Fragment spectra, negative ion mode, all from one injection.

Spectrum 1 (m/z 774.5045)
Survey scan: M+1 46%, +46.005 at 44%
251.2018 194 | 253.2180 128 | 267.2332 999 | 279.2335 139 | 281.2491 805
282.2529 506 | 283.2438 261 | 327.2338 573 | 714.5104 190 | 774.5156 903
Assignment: Not annotated. It comes off at 496 s. Collision energy 28.

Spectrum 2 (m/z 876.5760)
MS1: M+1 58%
78.9587 68 O3P- | 168.0432 76 C4H11NO4P- | 259.2429 69 C19H31- | 279.2335 89 C18H31O2- | 303.2339 702 C20H31O2-
305.2495 615 C20H33O2- | 329.2491 63 C22H33O2- | 816.5571 999 C47H79NO8P- (loss of C2H4O2) | 817.5630 196 | 876.5762 108 precursor
Assignment: Level 3: PC 20:3_20:4 | C48H82NO8P | [M+HCOO]-. Chain lengths come from the fragments; sn-positions and double-bond positions are open. It comes off at 492 s. Collision energy 28.

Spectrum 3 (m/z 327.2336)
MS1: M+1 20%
59.0142 234 C2H3O2- | 75.0083 42 | 91.9601 40 | 160.9703 49 | 188.9134 44
217.2738 64 | 229.1955 58 C17H25- (loss of C5H6O2) | 281.2502 386 | 283.2439 474 C21H31- (loss of CO2) | 327.2319 999 precursor
Assignment: The ion is C22H31O2-. Likely class: Fatty Acyls. Possibly formed in the source. It comes off at 489 s. Collision energy 28.

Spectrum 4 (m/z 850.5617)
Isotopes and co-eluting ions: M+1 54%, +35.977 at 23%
168.0435 60 C4H11NO4P- | 255.2332 58 C16H31O2- | 257.2275 100 C19H29- | 279.2338 187 C18H31O2- | 281.2492 435 C18H33O2-
301.2181 373 C20H29O2- | 303.2337 234 C20H31O2- | 790.5414 999 C45H77NO8P- (loss of C2H4O2) | 791.5476 158 | 850.5613 113 precursor
Assignment: phosphatidylcholine; PC 38:6; C46H80NO8P; [M+HCOO]-. It comes off at 493 s. Collision energy 28.

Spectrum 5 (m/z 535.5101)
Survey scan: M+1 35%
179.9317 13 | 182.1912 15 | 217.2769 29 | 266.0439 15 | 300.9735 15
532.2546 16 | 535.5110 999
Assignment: No annotation. It comes off at 493 s. Collision energy 28.

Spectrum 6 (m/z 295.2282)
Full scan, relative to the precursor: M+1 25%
58.9173 15 | 133.0689 18 | 195.1397 150 C12H19O2- | 277.2178 226 C18H29O2- (loss of H2O) | 295.2288 999 precursor
Assignment: The ion is C18H31O3-. Likely class: Fatty Acyls. Possibly formed in the source. It comes off at 492 s. Collision energy 28.

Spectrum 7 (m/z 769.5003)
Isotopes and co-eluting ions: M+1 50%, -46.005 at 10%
78.9587 105 O3P- | 152.9960 239 C3H6O5P- | 255.2334 951 C16H31O2- | 256.2364 161 | 259.2430 114 C19H31-
279.2331 224 C18H31O2- | 280.2368 196 | 303.2338 938 C20H31O2- | 304.2371 98 | 769.5068 999 precursor
Assignment: PG 16:0_20:4, C42H75O10P, [M-H]-; phosphatidylglycerol (or its isomer BMP) by its class-specific fragments. It comes off at 494 s. Collision energy 28.

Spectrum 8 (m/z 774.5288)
251.2022 309 C16H27O2- | 253.2179 235 C16H29O2- | 255.2345 176 | 267.2332 999 C17H31O2- | 279.2332 245 C18H31O2-
281.2493 449 C18H33O2- | 282.2528 242 | 283.2435 219 C21H31- | 327.2340 548 C22H31O2- | 714.5100 352 C39H73NO8P- (loss of C2H4O2)
Assignment: [M+HCOO]- of PC 32:2, C40H76NO8P (rule-based lipid annotation). It comes off at 495 s. Collision energy 28.

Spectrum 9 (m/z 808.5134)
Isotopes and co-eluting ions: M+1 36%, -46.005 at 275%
78.9587 405 O3P- | 152.9961 719 C3H6O5P- | 255.2332 619 C16H31O2- | 256.2364 101 | 281.2492 999 C18H33O2-
303.2339 262 C20H31O2- | 329.2500 74 C22H33O2- | 417.2429 111 | 721.4827 230 C41H70O8P- (loss of C3H5NO2) | 808.5153 663 precursor
Assignment: PS 18:1_20:4, C44H76NO10P, [M-H]-; phosphatidylserine by its class-specific fragments. It comes off at 494 s. Collision energy 28.

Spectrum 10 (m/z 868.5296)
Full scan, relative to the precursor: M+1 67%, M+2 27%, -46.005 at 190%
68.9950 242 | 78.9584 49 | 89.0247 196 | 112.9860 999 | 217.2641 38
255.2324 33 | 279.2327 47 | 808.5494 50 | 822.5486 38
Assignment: Unknown. It comes off at 491 s. Collision energy 28.

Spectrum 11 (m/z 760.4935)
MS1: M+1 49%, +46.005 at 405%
59.0141 55 C2H3O2- | 78.9586 84 O3P- | 140.0120 135 C2H7NO4P- | 196.0379 105 C5H11NO5P- | 253.2175 999 C16H29O2-
283.2435 247 C21H31- | 327.2333 576 C22H31O2- | 328.2375 66 | 450.2628 75 C21H41NO7P- | 760.4946 785 precursor
Assignment: phosphatidylethanolamine; PE 16:1_22:6; C43H72NO8P; [M-H]-. Double-bond positions are not determined. It comes off at 489 s. Collision energy 28.

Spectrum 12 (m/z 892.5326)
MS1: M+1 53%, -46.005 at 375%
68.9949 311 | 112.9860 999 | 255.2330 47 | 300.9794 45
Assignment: No annotation. It comes off at 491 s. Collision energy 28.

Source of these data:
Organism or sample type: Mus musculus
Acquired on: Thermo Q Exactive HF hybrid Orbitrap
Sample: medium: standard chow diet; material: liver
Dataset: Untargeted lipidomics of WT and Cyp2c44(-/-) mice liver.
